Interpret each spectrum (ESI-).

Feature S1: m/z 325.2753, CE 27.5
325.275:100[precursor] 323.260:1 307.265:19[C20H35O2- (loss of H2O)] 297.244:8[C18H33O3- (loss of C2H4)] 281.249:1[C18H33O2- (loss of C2H4O)] 279.231:1 171.103:15[C9H15O3- (loss of C11H22)] 127.113:3[C8H15O- (loss of C12H22O2)]
Interpretation: Ion formula C20H37O3-; adduct and structure open. Likely class: Fatty Acyls. Confidence 1.00.

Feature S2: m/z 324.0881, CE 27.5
324.088:100[precursor] 309.065:8[C17H11NO5-•] 308.057:46[C17H10NO5- (loss of CH4)] 294.068:1 294.041:18 293.034:1 280.062:9[C16H10NO4- (loss of C2H4O)] 278.046:1 266.046:9[C15H8NO4- (loss of C3H6O)] 250.051:7[C15H8NO3- (loss of C3H6O2)] 238.051:1 160.041:1 159.032:2 59.014:3[C2H3O2-]
Interpretation: Ion formula C18H14NO5-; adduct and structure open. Confidence 1.00.

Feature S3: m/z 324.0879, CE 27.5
324.088:100[precursor] 307.059:1 306.079:4 294.078:5[C17H12NO4- (loss of CH2O)] 279.067:5[C17H11O4- (loss of CH3NO)] 278.082:2[C17H12NO3- (loss of CH2O2)] 277.076:2 276.066:2[C17H10NO3- (loss of CH4O2)] 266.083:2[C16H12NO3- (loss of C2H2O2)] 264.118:5 250.088:2[C16H12NO2- (loss of C2H2O3)] 248.073:1 151.040:22[C8H7O3- (loss of C10H7NO2)] 147.044:2[C9H7O2- (loss of C9H7NO3)] 136.017:8[C7H4O3-•] 123.045:28[C7H7O2-] 122.038:8[C7H6O2-•] 119.050:5[C8H7O-] 108.022:8[C6H4O2-•] 95.050:2[C6H7O-] 79.055:2[C6H7-] 59.014:7[C2H3O2-]
Interpretation: Ion formula C18H14NO5-; adduct and structure open. Confidence 0.99.

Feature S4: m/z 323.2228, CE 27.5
323.223:34[precursor] 305.213:100[C19H29O3- (loss of H2O)] 263.114:5 261.223:6[C18H29O- (loss of CH2O3)] 59.014:11[C2H3O2-]
Interpretation: Ion C19H31O4-, likely [M-H]- of C19H32O4; structure open. Confidence 0.89.
Chance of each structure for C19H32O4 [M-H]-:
- CCCCCC=CCC1C(O)CC(=O)C1CCCCCC(=O)O (0.16)
- CCCCCC=CCC1C2CC(OO2)C1CCCCCC(=O)O (0.13)
- 5-butyl-2-(7-carboxyheptyl)cyclohex-3-ene-1-carboxylic acid, CCCCC1C=CC(CCCCCCCC(=O)O)C(C(=O)O)C1 (0.09)
- O=C(O)CCCCCCCC1=C(CCCCCCCC(=O)O)C1 (in silico) (0.04)
- not listed (0.58)

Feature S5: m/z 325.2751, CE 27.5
325.275:100[precursor] 323.260:1 307.264:15[C20H35O2- (loss of H2O)] 293.213:11 249.222:17[C17H29O- (loss of C3H8O2)] 197.155:5[C12H21O2- (loss of C8H16O)] 141.129:1 87.009:2[C3H3O3-] 59.014:1[C2H3O2-]
Interpretation: Ion formula C20H37O3-; adduct and structure open. Confidence 0.99.

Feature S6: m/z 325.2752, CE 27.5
325.275:100[precursor] 323.262:1 307.265:15[C20H35O2- (loss of H2O)] 307.228:13 297.245:1[C18H33O3- (loss of C2H4)] 289.254:1[C20H33O- (loss of 2 H2O)] 283.139:1 281.248:2[C18H33O2- (loss of C2H4O)] 263.263:1 263.239:5[C18H31O- (loss of C2H6O2)] 199.134:14[C11H19O3- (loss of C9H18)] 155.144:1[C10H19O- (loss of C10H18O2)] 153.129:1[C10H17O- (loss of C10H20O2)] 87.009:4[C3H3O3-] 72.993:7[C2HO3-] 71.050:1 59.014:1
Interpretation: Ion formula C20H37O3-; adduct and structure open. Likely class: Fatty Acyls. Confidence 0.99.

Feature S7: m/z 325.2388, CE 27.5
325.241:7[precursor] 307.265:25 297.244:100[C18H33O3- (loss of CO)] 279.233:38[C18H31O2- (loss of CH2O2)] 155.108:42[C9H15O2- (loss of C10H18O2)] 59.014:4[C2H3O2-]
Interpretation: Ion formula C19H33O4-; adduct and structure open. Likely class: Fatty Acyls. Confidence 1.00.

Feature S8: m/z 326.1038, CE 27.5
326.103:100[precursor] 311.115:38 296.093:3[C17H14NO4- (loss of CH2O)] 284.094:13[C16H14NO4- (loss of C2H2O)] 282.112:3 269.070:3 268.073:8 253.048:9 225.053:2 204.067:7[C11H10NO3- (loss of C7H6O2)] 202.052:3[C11H8NO3- (loss of C7H8O2)] 178.051:10[C9H8NO3- (loss of C9H8O2)] 176.072:4[C10H10NO2- (loss of C8H6O3)] 174.056:8[C10H8NO2- (loss of C8H8O3)] 164.044:3 121.030:51[C7H5O2-] 119.050:3[C8H7O-] 109.030:8[C6H5O2-] 93.034:9[C6H5O-] 77.040:10[C6H5-] 65.003:7[C4HO-] 59.014:2[C2H3O2-]
Interpretation: Ion formula C18H16NO5-; adduct and structure open. Confidence 0.90.

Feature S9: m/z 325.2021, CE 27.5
325.201:100[precursor] 307.192:73[C18H27O4- (loss of H2O)] 293.177:28[C17H25O4- (loss of CH4O)] 289.181:4[C18H25O3- (loss of 2 H2O)] 281.212:46[C17H29O3- (loss of CO2)] 275.166:21[C17H23O3- (loss of CH6O2)] 249.186:80[C16H25O2- (loss of C2H4O3)] 207.175:41[C14H23O- (loss of C4H6O4)] 197.028:4 193.160:37[C13H21O- (loss of C5H8O4)] 183.012:4 167.144:67[C11H19O- (loss of C7H10O4)] 165.128:11[C11H17O- (loss of C7H12O4)] 137.098:3 125.097:4[C8H13O-] 122.037:4 99.081:4[C6H11O-] 97.066:5[C6H9O-] 81.035:3 71.050:3 59.014:3[C2H3O2-] 57.034:3
Interpretation: Ion formula C18H29O5-; adduct and structure open. Confidence 1.00.

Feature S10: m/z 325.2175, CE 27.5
325.217:42[precursor] 310.193:5 256.147:100[C17H20O2-•] 255.139:4[C17H19O2- (loss of C5H10)] 241.124:7[C16H17O2- (loss of C6H12)] 201.092:12[C13H13O2- (loss of C9H16)] 87.009:4
Interpretation: Ion C22H29O2-, likely [M-H]- of C22H30O2; structure open. Confidence 0.98.
Chance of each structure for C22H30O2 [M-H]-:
- CC(C)=CCCC(C)=CCc1c(C)cc(O)c2c1OC(C)(C)C=C2 (0.30)
- CC(C)=CCCC(C)=CCCC(C)=CCC1=CC(=O)C=C(C)C1=O (0.07)
- not listed (0.63)

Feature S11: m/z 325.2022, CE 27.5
325.202:100[precursor] 319.258:1 307.192:20[C18H27O4- (loss of H2O)] 289.182:10[C18H25O3- (loss of 2 H2O)] 279.197:25[C17H27O3- (loss of CH2O2)] 263.202:19[C17H27O2- (loss of CH2O3)] 245.189:5 235.207:5[C16H27O- (loss of C2H2O4)] 197.119:2[C11H17O3- (loss of C7H12O2)] 195.139:1[C12H19O2- (loss of C6H10O3)] 183.138:2[C11H19O2- (loss of C7H10O3)] 183.103:2[C10H15O3- (loss of C8H14O2)] 171.103:5[C9H15O3- (loss of C9H14O2)] 169.124:1[C10H17O2- (loss of C8H12O3)] 137.097:8[C9H13O- (loss of C9H16O4)] 125.097:6[C8H13O-] 119.065:1 111.081:2[C7H11O-] 109.066:1[C7H9O-] 97.065:1[C6H9O-] 71.050:2[C4H7O-] 59.014:1[C2H3O2-]
Interpretation: Ion formula C18H29O5-; adduct and structure open. Confidence 1.00.

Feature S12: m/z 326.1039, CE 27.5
326.104:100[precursor] 311.114:3 311.081:17[C17H13NO5-•] 310.073:2 296.057:96[C16H10NO5- (loss of C2H6)] 294.078:2 293.070:2 282.114:47[C17H16NO3- (loss of CO2)] 281.069:2 280.062:2 278.046:9 267.089:4 266.082:12[C16H12NO3- (loss of C2H4O2)] 252.067:41[C15H10NO3- (loss of C3H6O2)] 251.058:8 240.104:2 225.080:3 224.072:22[C14H10NO2- (loss of C4H6O3)] 173.048:3 162.056:3 160.040:7[C9H6NO2- (loss of C9H10O3)] 153.056:3
Interpretation: Ion formula C18H16NO5-; adduct and structure open. Confidence 1.00.

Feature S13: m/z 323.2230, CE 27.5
323.222:37[precursor] 305.213:100[C19H29O3- (loss of H2O)] 263.114:10 261.223:7[C18H29O- (loss of CH2O3)] 161.046:2 71.014:2 59.014:28[C2H3O2-]
Interpretation: Ion C19H31O4-, likely [M-H]- of C19H32O4; structure open. Confidence 0.95.

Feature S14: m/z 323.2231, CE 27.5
323.223:48[precursor] 305.212:100[C19H29O3- (loss of H2O)] 287.223:3 263.114:14 261.223:5[C18H29O- (loss of CH2O3)] 171.102:6[C9H15O3- (loss of C10H16O)] 165.129:3 161.046:2 153.092:3 107.087:3 101.025:5[C4H5O3-] 85.029:3 71.014:4[C3H3O2-] 59.014:26[C2H3O2-]
Interpretation: Ion C19H31O4-, likely [M-H]- of C19H32O4; structure open. Confidence 0.93.

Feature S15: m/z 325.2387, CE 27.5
325.238:77[precursor] 307.265:9 293.213:80[C18H29O3- (loss of CH4O)] 249.222:100[C17H29O- (loss of C2H4O3)] 59.014:2
Interpretation: Ion formula C19H33O4-; adduct and structure open. Confidence 1.00.

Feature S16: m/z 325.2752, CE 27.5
325.275:100[precursor] 307.265:17[C20H35O2- (loss of H2O)] 297.244:79[C18H33O3- (loss of C2H4)] 279.233:19[C18H31O2- (loss of C2H6O)] 171.103:27[C9H15O3- (loss of C11H22)] 127.113:7[C8H15O- (loss of C12H22O2)] 59.014:2
Interpretation: Ion formula C20H37O3-; adduct and structure open. Likely class: Fatty Acyls. Confidence 1.00.

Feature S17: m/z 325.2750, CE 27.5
325.275:100[precursor] 313.308:1 307.264:8[C20H35O2- (loss of H2O)] 307.192:2 302.802:1 281.285:3[C19H37O- (loss of CO2)] 239.239:2[C16H31O- (loss of C4H6O2)] 199.899:1 199.133:5 125.097:2[C8H13O-] 93.027:1 87.008:6[C3H3O3-] 59.014:2[C2H3O2-]
Interpretation: Ion formula C20H37O3-; adduct and structure open. Confidence 0.99.

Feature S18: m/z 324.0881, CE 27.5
324.088:100[precursor] 309.065:8[C17H11NO5-•] 308.057:46[C17H10NO5- (loss of CH4)] 294.068:1 294.041:18 293.034:1 280.062:9[C16H10NO4- (loss of C2H4O)] 278.046:1 266.046:9[C15H8NO4- (loss of C3H6O)] 250.051:7[C15H8NO3- (loss of C3H6O2)] 238.051:1 160.041:1 159.032:2 59.014:3[C2H3O2-]
Interpretation: Ion formula C18H14NO5-; adduct and structure open. Confidence 1.00.

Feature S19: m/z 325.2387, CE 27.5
325.239:100[precursor] 311.155:1 307.228:23[C19H31O3- (loss of H2O)] 307.192:6 293.212:8[C18H29O3- (loss of CH4O)] 275.203:2[C18H27O2- (loss of CH6O2)] 263.237:8[C18H31O- (loss of CH2O3)] 241.003:1 209.119:4[C12H17O3- (loss of C7H16O)] 183.102:4[C10H15O3- (loss of C9H18O)] 183.013:2 178.836:1 177.129:6[C12H17O- (loss of C7H16O3)] 171.103:17[C9H15O3- (loss of C10H18O)] 153.129:2[C10H17O- (loss of C9H16O3)] 151.113:5[C10H15O- (loss of C9H18O3)] 139.113:18[C9H15O- (loss of C10H18O3)] 123.082:1[C8H11O-] 121.102:2[C9H13-] 115.076:1[C6H11O2-] 87.009:1[C3H3O3-] 59.014:5[C2H3O2-]
Interpretation: Ion formula C19H33O4-; adduct and structure open. Likely class: Fatty Acyls. Confidence 1.00.

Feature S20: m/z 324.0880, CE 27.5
324.088:45[precursor] 309.065:100[C17H11NO5-•] 308.057:11[C17H10NO5- (loss of CH4)] 59.014:2
Interpretation: Ion formula C18H14NO5-; adduct and structure open. Confidence 1.00.

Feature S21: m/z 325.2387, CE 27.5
325.244:9 253.218:100[C16H29O2- (loss of C3H4O2)] 89.024:52[C3H5O3-] 71.014:10[C3H3O2-]
Interpretation: Ion formula C19H33O4-; adduct and structure open. Likely class: Fatty Acyls. Confidence 1.00.

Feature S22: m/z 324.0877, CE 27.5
324.088:47[precursor] 309.065:100[C17H11NO5-•] 308.057:12[C17H10NO5- (loss of CH4)] 294.013:5
Interpretation: Ion formula C18H14NO5-; adduct and structure open. Confidence 1.00.

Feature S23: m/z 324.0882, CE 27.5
324.088:100[precursor] 309.064:10[C17H11NO5-•] 308.057:54[C17H10NO5- (loss of CH4)] 294.041:25 293.034:2 280.062:11[C16H10NO4- (loss of C2H4O)] 278.046:2 266.046:11[C15H8NO4- (loss of C3H6O)] 264.116:2 250.051:8[C15H8NO3- (loss of C3H6O2)] 238.051:2 160.041:1 121.029:1 59.014:5[C2H3O2-]
Interpretation: Ion formula C18H14NO5-; adduct and structure open. Confidence 1.00.

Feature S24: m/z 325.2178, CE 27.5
325.218:100[precursor] 163.113:79[C11H15O- (loss of C11H14O)] 149.097:66[C10H13O- (loss of C12H16O)]
Interpretation: Ion C22H29O2-, likely [M-H]- of C22H30O2; structure open. Confidence 0.91.
Chance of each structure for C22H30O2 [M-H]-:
- CCc1cc(Cc2cccc(C(C)(C)C)c2O)c(O)c(C(C)C)c1 (0.07)
- Cc1cc(Cc2cccc(C(C)(C)C)c2O)c(O)c(C(C)(C)C)c1 (0.04)
- Cc1cc(Cc2ccc(O)c(C(C)(C)C)c2)c(O)c(C(C)(C)C)c1 (0.04)
- Cc1cc(Cc2ccc(C(C)(C)C)cc2O)c(O)c(C(C)(C)C)c1 (0.04)
- not listed (0.81)

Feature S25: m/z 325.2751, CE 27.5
325.275:100[precursor] 281.285:20[C19H37O- (loss of CO2)] 279.270:1[C19H35O- (loss of CH2O2)] 239.238:1[C16H31O- (loss of C4H6O2)] 163.127:1 162.916:1 127.027:1 71.050:8[C4H7O-] 69.034:1[C4H5O-]
Interpretation: Ion formula C20H37O3-; adduct and structure open. Confidence 1.00.

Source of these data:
Organism listed for the study: Coptis chinensis
Instrument: Q Exactive
Study: Reference metabolome of Coptis chinensis, several tissues, redundant spectra removed
